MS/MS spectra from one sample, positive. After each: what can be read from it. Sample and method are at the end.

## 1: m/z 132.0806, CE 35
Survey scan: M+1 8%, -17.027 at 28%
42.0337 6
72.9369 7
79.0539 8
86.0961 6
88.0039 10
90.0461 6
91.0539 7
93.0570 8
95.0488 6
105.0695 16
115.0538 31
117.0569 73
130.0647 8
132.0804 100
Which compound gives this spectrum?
Composition C9H10N+; not identified further. tR 5.8 min.
Assigned peaks: 42.0337: C2H4N+ (loss of C7H6); 79.0539: C6H7+ (loss of C3H3N); 91.0539: C7H7+ (loss of C2H3N); 93.0570: C6H7N+•; 105.0695: C8H9+ (loss of HCN); 115.0538: C9H7+ (loss of NH3); 117.0569: C8H7N+•; 132.0804: C9H10N+ precursor

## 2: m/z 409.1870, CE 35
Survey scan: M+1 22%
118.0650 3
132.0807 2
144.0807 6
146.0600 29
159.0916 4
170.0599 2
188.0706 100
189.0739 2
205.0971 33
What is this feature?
Composition C22H25N4O4+; not identified further. tR 5.8 min.
Assigned peaks: 144.0807: C10H10N+; 146.0600: C9H8NO+; 188.0706: C11H10NO2+; 205.0971: C11H13N2O2+
Candidates for C11H12N2O2 [2M+H]+, with the chance of each: Tryptophan, NC(Cc1c[nH]c2ccccc12)C(=O)O, p=0.30; something else, p=0.70

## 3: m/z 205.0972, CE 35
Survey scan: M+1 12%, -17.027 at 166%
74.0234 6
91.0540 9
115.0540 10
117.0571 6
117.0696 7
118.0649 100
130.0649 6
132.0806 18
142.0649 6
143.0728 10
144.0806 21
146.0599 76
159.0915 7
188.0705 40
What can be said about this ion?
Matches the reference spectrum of Tryptophan. Formula C11H12N2O2, ion [M+H]+, structure NC(Cc1c[nH]c2ccccc12)C(=O)O. tR 5.8 min.
Assigned peaks: 74.0234: C2H4NO2+; 91.0540: C7H7+; 115.0540: C9H7+ (loss of C2H6N2O2); 117.0696: C9H9+ (loss of C2H4N2O2); 118.0649: C8H8N+ (piece *c1c[nH]c2ccccc12); 130.0649: C9H8N+ indolylmethyl (quinolinium); 132.0806: C9H10N+ (piece *Cc1c[nH]c2ccccc12); 142.0649: C10H8N+ (loss of CH5NO2); 144.0806: C10H10N+ (loss of CH3NO2); 146.0599: C9H8NO+ (loss of C2H5NO); 159.0915: C10H11N2+ tryptophan immonium; 188.0705: C11H10NO2+ (loss of NH3)

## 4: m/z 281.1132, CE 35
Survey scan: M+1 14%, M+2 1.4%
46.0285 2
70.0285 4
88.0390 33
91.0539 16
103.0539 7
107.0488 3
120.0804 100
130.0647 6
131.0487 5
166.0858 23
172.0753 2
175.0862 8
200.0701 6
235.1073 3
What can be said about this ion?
[M+H]+ of Asp-Phe (C13H16N2O5); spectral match. NC(CC(=O)O)C(=O)NC(Cc1ccccc1)C(=O)O. tR 5.8 min.
Assigned peaks: 46.0285: CH4NO+; 70.0285: C3H4NO+; 88.0390: C3H6NO2+; 91.0539: C7H7+ benzyl/tropylium; 103.0539: C8H7+; 107.0488: C7H7O+; 120.0804: C8H10N+ phenylalanine immonium; 130.0647: C9H8N+; 131.0487: C9H7O+; 166.0858: C9H12NO2+ (piece *NC(Cc1ccccc1)C(=O)O); 172.0753: C11H10NO+; 175.0862: C10H11N2O+; 200.0701: C12H10NO2+ (loss of CH7NO3); 235.1073: C12H15N2O3+ (loss of CH2O2)

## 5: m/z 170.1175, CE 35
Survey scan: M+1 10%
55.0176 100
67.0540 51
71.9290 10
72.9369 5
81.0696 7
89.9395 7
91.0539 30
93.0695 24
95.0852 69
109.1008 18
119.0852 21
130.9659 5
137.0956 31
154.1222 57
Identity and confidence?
Composition C9H16NO2+; not identified further. tR 5.9 min.
Assigned peaks: 55.0176: C3H3O+; 67.0540: C5H7+; 81.0696: C6H9+ (loss of C3H7NO2); 91.0539: C7H7+ (loss of C2H9NO2); 93.0695: C7H9+ (loss of C2H7NO2); 95.0852: C7H11+ (loss of C2H5NO2); 109.1008: C8H13+ (loss of CH3NO2)

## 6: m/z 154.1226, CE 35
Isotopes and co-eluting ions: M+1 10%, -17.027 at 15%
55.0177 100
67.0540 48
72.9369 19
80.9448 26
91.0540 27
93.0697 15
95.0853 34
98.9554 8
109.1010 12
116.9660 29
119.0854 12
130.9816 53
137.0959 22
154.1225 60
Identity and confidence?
Composition C9H16NO+; not identified further. Co-elutes with scan 5, which gives this ion as a fragment: possibly formed in the source. tR 5.9 min.
Assigned peaks: 55.0177: C3H3O+ (loss of C6H13N); 67.0540: C5H7+ (loss of C4H9NO); 91.0540: C7H7+ (loss of C2H9NO); 93.0697: C7H9+ (loss of C2H7NO); 95.0853: C7H11+ (loss of C2H5NO); 109.1010: C8H13+ (loss of CH3NO); 119.0854: C9H11+ (loss of H2O + NH3); 137.0959: C9H13O+ (loss of NH3); 154.1225: C9H16NO+ precursor

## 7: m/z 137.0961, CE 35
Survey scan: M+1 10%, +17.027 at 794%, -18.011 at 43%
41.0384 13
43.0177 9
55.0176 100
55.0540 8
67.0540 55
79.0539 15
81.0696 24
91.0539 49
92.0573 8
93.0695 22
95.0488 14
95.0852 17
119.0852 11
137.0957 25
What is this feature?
Composition C9H13O+; not identified further. Co-elutes with scan 5, which gives this ion as a fragment: possibly formed in the source. tR 5.9 min.
Assigned peaks: 41.0384: C3H5+ (loss of C6H8O); 43.0177: C2H3O+ (loss of C7H10); 55.0176: C3H3O+ (loss of C6H10); 55.0540: C4H7+ (loss of C5H6O); 67.0540: C5H7+ (loss of C4H6O); 79.0539: C6H7+ (loss of C3H6O); 81.0696: C6H9+ (loss of C3H4O); 91.0539: C7H7+ (loss of C2H6O); 93.0695: C7H9+ (loss of C2H4O); 95.0488: C6H7O+ (loss of C3H6); 95.0852: C7H11+ (loss of C2H2O); 119.0852: C9H11+ (loss of H2O); 137.0957: C9H13O+ precursor

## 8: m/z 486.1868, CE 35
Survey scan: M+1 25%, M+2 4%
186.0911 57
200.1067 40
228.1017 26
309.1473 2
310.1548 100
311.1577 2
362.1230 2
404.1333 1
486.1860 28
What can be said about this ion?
C24H28N3O8+; most likely C24H27N3O8 as [M+H]+. No structure assigned. Class: Indoles and derivatives. tR 5.9 min.
Assigned peaks: 186.0911: C12H12NO+; 200.1067: C13H14NO+; 228.1017: C14H14NO2+; 310.1548: C18H20N3O2+; 486.1860: C24H28N3O8+ precursor
Candidates for C24H27N3O8 [M+H]+, with the chance of each: Cc1nccn1CC1CCc2c(c3cccc(OC4OC(C(=O)O)C(O)C(O)C4O)c3n2C)C1=O, p=0.59; something else, p=0.41

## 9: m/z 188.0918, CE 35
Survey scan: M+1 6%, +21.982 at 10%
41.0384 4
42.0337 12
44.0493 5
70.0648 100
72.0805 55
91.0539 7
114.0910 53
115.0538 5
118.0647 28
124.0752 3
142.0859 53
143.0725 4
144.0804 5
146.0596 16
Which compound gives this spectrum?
C8H14NO4+; most likely C8H13NO4 as [M+H]+. No structure assigned. tR 5.9 min.
Assigned peaks: 42.0337: C2H4N+; 44.0493: C2H6N+; 70.0648: C4H8N+; 72.0805: C4H10N+; 91.0539: C7H7+ (loss of CH7NO4); 114.0910: C6H12NO+ (loss of C2H2O3); 142.0859: C7H12NO2+ (loss of CH2O2)
Candidates for C8H13NO4 [M+H]+, with the chance of each: CCC(C(=O)O)N1CCC(O)C1=O (in silico), p=0.07; 2-[(2R,5R)-2,5-dimethyl-3-oxomorpholin-4-yl]acetic acid, CC1OCC(C)N(CC(=O)O)C1=O, p=0.03; something else, p=0.90

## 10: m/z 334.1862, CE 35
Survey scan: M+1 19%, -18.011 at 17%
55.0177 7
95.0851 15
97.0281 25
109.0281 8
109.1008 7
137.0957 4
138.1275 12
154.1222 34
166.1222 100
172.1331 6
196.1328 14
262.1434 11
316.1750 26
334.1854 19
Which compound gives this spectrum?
C15H28NO7+; most likely C15H27NO7 as [M+H]+. No structure assigned. tR 5.9 min.
Assigned peaks: 55.0177: C3H3O+; 95.0851: C7H11+; 97.0281: C5H5O2+; 109.0281: C6H5O2+; 109.1008: C8H13+; 137.0957: C9H13O+; 138.1275: C9H16N+; 154.1222: C9H16NO+; 166.1222: C10H16NO+; 172.1331: C9H18NO2+; 196.1328: C11H18NO2+; 262.1434: C15H20NO3+ (loss of H8O4); 316.1750: C15H26NO6+ (loss of H2O); 334.1854: C15H28NO7+ precursor
Candidates for C15H27NO7 [M+H]+, with the chance of each: O=C(O)CC1(CNCC(=O)C(O)C(O)C(O)CO)CCCCC1 (in silico), p=0.11; something else, p=0.89

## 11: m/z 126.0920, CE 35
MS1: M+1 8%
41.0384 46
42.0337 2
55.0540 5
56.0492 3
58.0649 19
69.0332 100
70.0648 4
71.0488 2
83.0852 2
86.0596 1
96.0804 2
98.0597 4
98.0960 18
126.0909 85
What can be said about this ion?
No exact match. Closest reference: N-Vinyl-2-pyrrolidone, C=CN1CCCC1=O ([M+H]+ 112.0757), shifted by +14.0157 (+CH2). That gives C7H11NO ([M+H]+). Suggests one more CH2 (methylated form or homolog). tR 6.0 min.
Assigned peaks: 41.0384: C3H5+ (loss of C4H7NO); 42.0337: C2H4N+ (loss of C5H8O); 55.0540: C4H7+ (loss of C3H5NO); 56.0492: C3H6N+ (loss of C4H6O); 58.0649: C3H8N+ (loss of C4H4O); 69.0332: C4H5O+ (loss of C3H7N); 70.0648: C4H8N+ (loss of C3H4O); 83.0852: C6H11+ (loss of HNCO); 96.0804: C6H10N+ (loss of CH2O); 98.0960: C6H12N+ (loss of CO); 126.0909: C7H12NO+ precursor

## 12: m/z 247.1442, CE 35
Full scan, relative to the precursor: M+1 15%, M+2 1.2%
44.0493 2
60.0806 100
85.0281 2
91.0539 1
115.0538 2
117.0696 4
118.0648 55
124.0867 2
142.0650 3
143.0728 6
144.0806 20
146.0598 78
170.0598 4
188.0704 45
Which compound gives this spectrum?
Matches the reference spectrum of Hypaphorine. Formula C14H18N2O2, ion [M+H]+, structure C[N+](C)(C)C(Cc1c[nH]c2ccccc12)C(=O)[O-]. tR 6.1 min.
Assigned peaks: 60.0806: C3H10N+ protonated trimethylamine; 91.0539: C7H7+; 115.0538: C9H7+; 117.0696: C9H9+; 118.0648: C8H8N+ (piece *c1c[nH]c2ccccc12); 142.0650: C10H8N+; 144.0806: C10H10N+; 146.0598: C9H8NO+; 170.0598: C11H8NO+ (loss of C3H11NO); 188.0704: C11H10NO2+ (loss of C3H9N)

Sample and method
Species: Homo sapiens
Acquired on: Thermo Orbitrap Fusion Lumos Tribrid
Run details: method: reversed-phase positive; material: bone marrow serum; time: day 28 after CAR T infusion; treatment: CD19 CAR T cell therapy; clinical group: leukemia, long-term responder to CD19 CAR T therapy; sample source: Bone marrow serum
Title: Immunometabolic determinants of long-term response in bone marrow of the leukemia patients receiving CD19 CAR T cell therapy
